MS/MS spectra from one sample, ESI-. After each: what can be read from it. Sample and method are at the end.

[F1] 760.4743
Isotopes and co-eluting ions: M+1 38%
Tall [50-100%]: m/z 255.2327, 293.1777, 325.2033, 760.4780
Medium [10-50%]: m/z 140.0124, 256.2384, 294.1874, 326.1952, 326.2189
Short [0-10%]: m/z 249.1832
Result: Ion C39H71NO11P-, likely [M-H]- of C39H72NO11P; structure open. Class: Glycerophospholipids. Retention time: 2.8 min. Energy setting: 20.
Peak formulas, by exact mass: 140.0124: C2H7NO4P-; 255.2327: C16H31O2-; 293.1777: C17H25O4-; 294.1874: C20H24NO-; 325.2033: C18H29O5-; 326.1952: C17H28NO5-; 326.2189: C14H32NO7-; 760.4780: C39H71NO11P- precursor

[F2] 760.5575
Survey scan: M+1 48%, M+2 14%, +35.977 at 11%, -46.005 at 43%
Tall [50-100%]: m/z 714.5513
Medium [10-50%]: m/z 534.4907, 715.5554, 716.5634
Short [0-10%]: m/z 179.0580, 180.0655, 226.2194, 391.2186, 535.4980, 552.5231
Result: The ion is C41H78NO11-. Class: Sphingolipids. Retention time: 3.9 min. Energy setting: 20.
Peak formulas, by exact mass: 180.0655: C9H10NO3-; 226.2194: C14H28NO-; 534.4907: C34H64NO3-; 714.5513: C40H76NO9-; 716.5634: C40H78NO9-

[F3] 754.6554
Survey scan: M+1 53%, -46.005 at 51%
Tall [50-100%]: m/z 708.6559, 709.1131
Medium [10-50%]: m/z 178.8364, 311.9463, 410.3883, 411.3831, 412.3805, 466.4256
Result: The ion is C45H88NO7-. Retention time: 6.2 min. Energy setting: 20.
Peak formulas, by exact mass: 411.3831: C26H51O3-; 412.3805: C25H50NO3-; 466.4256: C29H56NO3-; 708.6559: C44H86NO5-

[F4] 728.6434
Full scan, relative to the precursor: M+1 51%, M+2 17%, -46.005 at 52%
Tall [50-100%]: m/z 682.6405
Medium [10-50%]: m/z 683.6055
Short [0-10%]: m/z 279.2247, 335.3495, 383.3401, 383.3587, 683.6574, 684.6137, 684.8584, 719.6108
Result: The ion is C43H86NO7-. Class: Sphingolipids. Retention time: 5.9 min. Energy setting: 20.
Peak formulas, by exact mass: 682.6405: C42H84NO5-; 684.6137: C41H82NO6-

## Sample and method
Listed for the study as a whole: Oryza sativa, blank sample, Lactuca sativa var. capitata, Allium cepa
MS platform: Waters Xevo G2 Q-Tof
This injection: tissue: leaf, stem; organism: Lactuca sativa var. crispa; growth med: soil (promix and vermiculite); cultivar: Summer ruge
Title: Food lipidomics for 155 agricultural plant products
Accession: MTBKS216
